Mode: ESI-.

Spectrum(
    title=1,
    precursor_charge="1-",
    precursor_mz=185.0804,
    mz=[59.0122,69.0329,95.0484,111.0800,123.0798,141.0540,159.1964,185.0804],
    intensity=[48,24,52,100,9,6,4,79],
    ion=["C2H3O2-","C4H5O-","C6H7O- (C3H6O3 lost)","C7H11O- (C2H2O3 lost)","C8H11O- (CH2O3 lost)","C7H9O3- (C2H4O lost)","","C9H13O4- (precursor)"]
)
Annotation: Best formula C9H14O4 as [M-H]-; not identified further. Observed at 1.7 min. CE 30.

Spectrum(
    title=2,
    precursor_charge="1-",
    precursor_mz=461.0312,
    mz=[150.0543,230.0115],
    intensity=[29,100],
    ion=["C8H8NO2-",""]
)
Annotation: The ion is C16H17N2O10S2-. Class: Organic sulfuric acids and derivatives. This ion alone may not settle the call. (p = 0.98). Observed at 1.7 min. CE 30.

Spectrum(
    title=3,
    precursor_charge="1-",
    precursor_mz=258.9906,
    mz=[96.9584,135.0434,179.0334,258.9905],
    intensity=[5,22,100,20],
    ion=["HO4S-","C8H7O2-","C9H7O4- (SO3 lost)","C9H7O7S- (precursor)"]
)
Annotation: Likely formula C9H8O7S ([M-H]-, ion C9H7O7S-). (p = 1.00). Observed at 1.7 min. CE 30.

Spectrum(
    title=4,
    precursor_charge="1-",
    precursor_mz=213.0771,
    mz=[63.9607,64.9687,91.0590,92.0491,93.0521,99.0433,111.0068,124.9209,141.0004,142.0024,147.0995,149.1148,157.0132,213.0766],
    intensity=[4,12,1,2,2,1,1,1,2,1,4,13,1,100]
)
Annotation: Not annotated. Observed at 1.7 min. CE 30.

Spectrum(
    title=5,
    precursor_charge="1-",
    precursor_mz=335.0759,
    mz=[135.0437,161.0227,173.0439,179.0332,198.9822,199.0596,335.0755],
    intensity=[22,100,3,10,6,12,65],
    ion=["C8H7O2-","C9H5O3-","","C9H7O4-","","C9H11O5-","C16H15O8- (precursor)"]
)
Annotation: Likely formula C16H16O8 ([M-H]-, ion C16H15O8-). Class: Cinnamic acids and derivatives. (p = 0.85). Observed at 1.7 min. CE 30.
Candidates for C16H16O8 [M-H]-, with the chance of each: 10% 3-Caffeoylquinic acid lactone, O=C(C=Cc1ccc(O)c(O)c1)OC1CC2(O)CC(OC2=O)C1O | 9% 4-Caffeoyl-1,5-quinide, O=C(C=Cc1ccc(O)c(O)c1)OC1C(O)CC2(O)CC1OC2=O | 4% 4-o-caffeoylshikimic acid, O=C(C=Cc1ccc(O)c(O)c1)OC1C(O)C=C(C(=O)O)CC1O | 4% Dactylifric acid, O=C(C=Cc1ccc(O)c(O)c1)OC1C=C(C(=O)O)CC(O)C1O | 3% O=C(C=Cc1ccc(O)c(O)c1)OC1CC2(O)CC(O)C1OC2=O | 70% not listed

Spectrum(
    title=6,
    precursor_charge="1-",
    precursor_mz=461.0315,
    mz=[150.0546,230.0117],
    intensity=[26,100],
    ion=["C8H8NO2-",""]
)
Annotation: The ion is C16H17N2O10S2-. Class: Organic sulfuric acids and derivatives. This ion alone may not settle the call. (p = 0.98). Observed at 1.7 min. CE 30.

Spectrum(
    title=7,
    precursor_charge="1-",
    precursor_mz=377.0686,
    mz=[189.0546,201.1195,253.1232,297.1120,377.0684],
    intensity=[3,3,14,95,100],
    ion=["","","","C18H17O4- (SO3 lost)","C18H17O7S- (precursor)"]
)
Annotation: Likely formula C18H18O7S ([M-H]-, ion C18H17O7S-). (p = 0.99). Observed at 1.8 min. CE 30.
Candidates for C18H18O7S [M-H]-, with the chance of each: 27% Enterolactone 3''-sulfate, O=C1OCC(Cc2cccc(OS(=O)(=O)O)c2)C1Cc1cccc(O)c1 | 27% Enterolactone 3'-sulfate, O=C1OCC(Cc2cccc(O)c2)C1Cc1cccc(OS(=O)(=O)O)c1 | 46% not listed

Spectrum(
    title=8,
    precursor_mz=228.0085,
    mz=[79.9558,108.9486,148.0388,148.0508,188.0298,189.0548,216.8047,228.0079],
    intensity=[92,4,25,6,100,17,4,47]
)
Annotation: Unknown. Observed at 1.8 min. CE 30.

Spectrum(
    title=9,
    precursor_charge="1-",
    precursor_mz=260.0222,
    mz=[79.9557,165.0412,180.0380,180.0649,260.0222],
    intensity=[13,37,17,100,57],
    ion=["","","","C9H10NO3- (SO3 lost)","C9H10NO6S- (precursor)"]
)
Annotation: Likely formula C9H11NO6S ([M-H]-, ion C9H10NO6S-). (p = 0.99). Observed at 1.8 min. CE 30.
Candidates for C9H11NO6S [M-H]-, with the chance of each: 33% (4-acetamido-2-methoxyphenyl) hydrogen sulfate, COc1cc(NC(C)=O)ccc1OS(=O)(=O)O | 67% not listed

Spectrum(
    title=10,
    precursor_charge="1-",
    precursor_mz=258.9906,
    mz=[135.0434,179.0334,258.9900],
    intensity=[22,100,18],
    ion=["C8H7O2-","C9H7O4- (SO3 lost)","C9H7O7S- (precursor)"]
)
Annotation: Likely formula C9H8O7S ([M-H]-, ion C9H7O7S-). (p = 1.00). Observed at 1.8 min. CE 30.

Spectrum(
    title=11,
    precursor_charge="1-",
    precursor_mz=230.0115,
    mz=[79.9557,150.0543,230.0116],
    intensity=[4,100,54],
    ion=["","C8H8NO2- (*Oc1ccc(NC(C)=O)cc1)","C8H8NO5S- (precursor)"]
)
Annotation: Paracetamol sulfate, CC(=O)Nc1ccc(OS(=O)(=O)O)cc1; C8H9NO5S, [M-H]-. No standard was run. (p = 0.96). Observed at 1.8 min. CE 30.
Candidates for C8H9NO5S [M-H]-, with the chance of each: 96% Paracetamol sulfate, CC(=O)Nc1ccc(OS(=O)(=O)O)cc1 | 4% not listed

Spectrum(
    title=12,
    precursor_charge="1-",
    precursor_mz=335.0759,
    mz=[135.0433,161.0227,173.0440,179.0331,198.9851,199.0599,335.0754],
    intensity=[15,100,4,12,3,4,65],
    ion=["C8H7O2-","C9H5O3-","C7H9O5-","C9H7O4-","","C9H11O5-","C16H15O8- (precursor)"]
)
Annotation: Likely formula C16H16O8 ([M-H]-, ion C16H15O8-). Class: Cinnamic acids and derivatives. (p = 0.87). Observed at 1.8 min. CE 30.
Candidates for C16H16O8 [M-H]-, with the chance of each: 10% 3-Caffeoylquinic acid lactone, O=C(C=Cc1ccc(O)c(O)c1)OC1CC2(O)CC(OC2=O)C1O | 9% 4-Caffeoyl-1,5-quinide, O=C(C=Cc1ccc(O)c(O)c1)OC1C(O)CC2(O)CC1OC2=O | 4% 4-o-caffeoylshikimic acid, O=C(C=Cc1ccc(O)c(O)c1)OC1C(O)C=C(C(=O)O)CC1O | 4% Dactylifric acid, O=C(C=Cc1ccc(O)c(O)c1)OC1C=C(C(=O)O)CC(O)C1O | 3% O=C(C=Cc1ccc(O)c(O)c1)OC1CC2(O)CC(O)C1OC2=O | 70% not listed

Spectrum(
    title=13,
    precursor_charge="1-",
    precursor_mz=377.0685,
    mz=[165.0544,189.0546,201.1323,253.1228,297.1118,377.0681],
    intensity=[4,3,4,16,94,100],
    ion=["","","","C17H17O2-","C18H17O4- (SO3 lost)","C18H17O7S- (precursor)"]
)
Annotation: Likely formula C18H18O7S ([M-H]-, ion C18H17O7S-). (p = 0.98). Observed at 1.8 min. CE 30.
Candidates for C18H18O7S [M-H]-, with the chance of each: 27% Enterolactone 3''-sulfate, O=C1OCC(Cc2cccc(OS(=O)(=O)O)c2)C1Cc1cccc(O)c1 | 27% Enterolactone 3'-sulfate, O=C1OCC(Cc2cccc(O)c2)C1Cc1cccc(OS(=O)(=O)O)c1 | 46% not listed

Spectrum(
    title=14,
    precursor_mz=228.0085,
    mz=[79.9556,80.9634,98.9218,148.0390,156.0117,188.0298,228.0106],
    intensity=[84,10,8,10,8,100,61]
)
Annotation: Unassigned. Observed at 1.8 min. CE 30.

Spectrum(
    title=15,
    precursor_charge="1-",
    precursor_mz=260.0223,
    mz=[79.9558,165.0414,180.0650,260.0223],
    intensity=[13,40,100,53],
    ion=["","","C9H10NO3- (SO3 lost)","C9H10NO6S- (precursor)"]
)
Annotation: Likely formula C9H11NO6S ([M-H]-, ion C9H10NO6S-). (p = 1.00). Observed at 1.8 min. CE 30.
Candidates for C9H11NO6S [M-H]-, with the chance of each: 33% (4-acetamido-2-methoxyphenyl) hydrogen sulfate, COc1cc(NC(C)=O)ccc1OS(=O)(=O)O | 67% not listed

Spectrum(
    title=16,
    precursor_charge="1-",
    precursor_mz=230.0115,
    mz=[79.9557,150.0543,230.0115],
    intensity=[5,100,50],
    ion=["","C8H8NO2- (*Oc1ccc(NC(C)=O)cc1)","C8H8NO5S- (precursor)"]
)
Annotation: Paracetamol sulfate, CC(=O)Nc1ccc(OS(=O)(=O)O)cc1; C8H9NO5S, [M-H]-. No standard was run. (p = 0.96). Observed at 1.8 min. CE 30.
Candidates for C8H9NO5S [M-H]-, with the chance of each: 96% Paracetamol sulfate, CC(=O)Nc1ccc(OS(=O)(=O)O)cc1 | 4% not listed

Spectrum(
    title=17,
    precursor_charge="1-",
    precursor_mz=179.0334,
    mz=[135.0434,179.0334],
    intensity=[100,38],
    ion=["C8H7O2- (CO2 lost)","C9H7O4- (precursor)"]
)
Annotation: Likely formula C9H8O4 ([M-H]-, ion C9H7O4-). (p = 0.92). Observed at 1.8 min. CE 30.
Candidates for C9H8O4 [M-H]-, with the chance of each: 34% Caffeic acid, O=C(O)C=Cc1ccc(O)c(O)c1 | 6% 2,3-Dihydroxycinnamic acid, O=C(O)C=Cc1cccc(O)c1O | 6% COC(=O)c1ccc(C(=O)O)cc1 | 54% not listed

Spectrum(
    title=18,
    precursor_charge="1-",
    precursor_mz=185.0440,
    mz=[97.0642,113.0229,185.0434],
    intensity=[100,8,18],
    ion=["C6H9O- (C2O4 lost)","C5H5O3- (C3H4O2 lost)","C8H9O5- (precursor)"]
)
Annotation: Likely formula C8H10O5 ([M-H]-, ion C8H9O5-). (p = 0.85). Observed at 1.9 min. CE 30.
Candidates for C8H10O5 [M-H]-, with the chance of each: 9% 3-(2,6-dioxooxan-3-yl)propanoic acid, O=C(O)CCC1CCC(=O)OC1=O | 4% 7-oxabicyclo[4.1.0]heptane-1,6-dicarboxylic acid, O=C(O)C12CCCCC1(C(=O)O)O2 | 87% not listed

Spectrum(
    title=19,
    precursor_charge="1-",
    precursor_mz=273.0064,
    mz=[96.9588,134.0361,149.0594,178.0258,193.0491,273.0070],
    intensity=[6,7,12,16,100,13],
    ion=["HO4S-","","C9H9O2-","","C10H9O4- (SO3 lost)","C10H9O7S- (precursor)"]
)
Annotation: Likely formula C10H10O7S ([M-H]-, ion C10H9O7S-). Class: Cinnamic acids and derivatives. (p = 1.00). Observed at 1.9 min. CE 30.
Candidates for C10H10O7S [M-H]-, with the chance of each: 48% ferulic acid 4-sulfate, COc1cc(C=CC(=O)O)ccc1OS(=O)(=O)O | 9% Isoferulic acid 3-sulfate, COc1ccc(C=CC(=O)O)cc1OS(=O)(=O)O | 43% not listed

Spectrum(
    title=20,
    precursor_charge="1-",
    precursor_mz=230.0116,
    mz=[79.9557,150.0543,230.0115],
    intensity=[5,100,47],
    ion=["","C8H8NO2- (*Oc1ccc(NC(C)=O)cc1)","C8H8NO5S- (precursor)"]
)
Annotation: Paracetamol sulfate, CC(=O)Nc1ccc(OS(=O)(=O)O)cc1; C8H9NO5S, [M-H]-. No standard was run. (p = 0.96). Observed at 1.9 min. CE 30.
Candidates for C8H9NO5S [M-H]-, with the chance of each: 96% Paracetamol sulfate, CC(=O)Nc1ccc(OS(=O)(=O)O)cc1 | 4% not listed

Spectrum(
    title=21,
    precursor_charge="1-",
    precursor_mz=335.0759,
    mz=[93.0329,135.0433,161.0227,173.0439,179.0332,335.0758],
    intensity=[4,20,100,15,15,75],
    ion=["","C8H7O2-","C9H5O3-","C7H9O5-","C9H7O4-","C16H15O8- (precursor)"]
)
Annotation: Likely formula C16H16O8 ([M-H]-, ion C16H15O8-). Class: Cinnamic acids and derivatives. (p = 0.87). Observed at 1.9 min. CE 30.
Candidates for C16H16O8 [M-H]-, with the chance of each: 10% 3-Caffeoylquinic acid lactone, O=C(C=Cc1ccc(O)c(O)c1)OC1CC2(O)CC(OC2=O)C1O | 9% 4-Caffeoyl-1,5-quinide, O=C(C=Cc1ccc(O)c(O)c1)OC1C(O)CC2(O)CC1OC2=O | 4% 4-o-caffeoylshikimic acid, O=C(C=Cc1ccc(O)c(O)c1)OC1C(O)C=C(C(=O)O)CC1O | 4% Dactylifric acid, O=C(C=Cc1ccc(O)c(O)c1)OC1C=C(C(=O)O)CC(O)C1O | 3% O=C(C=Cc1ccc(O)c(O)c1)OC1CC2(O)CC(O)C1OC2=O | 70% not listed

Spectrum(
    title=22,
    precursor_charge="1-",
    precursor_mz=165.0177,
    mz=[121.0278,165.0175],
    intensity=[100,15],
    ion=["C7H5O2- (CO2 lost)","C8H5O4- (precursor)"]
)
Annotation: Likely formula C8H6O4 ([M-H]-, ion C8H5O4-). (p = 0.94). Observed at 1.9 min. CE 30.

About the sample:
Sample origin: Homo sapiens
Acquired on: Thermo Q Exactive Plus Orbitrap
Study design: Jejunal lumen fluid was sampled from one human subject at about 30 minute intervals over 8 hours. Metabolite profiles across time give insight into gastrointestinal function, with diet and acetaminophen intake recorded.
Time: time point 8
Material: jejunum lumen supernatant
Method: HILIC, negative mode
This injection: factor: Time point 8
Study: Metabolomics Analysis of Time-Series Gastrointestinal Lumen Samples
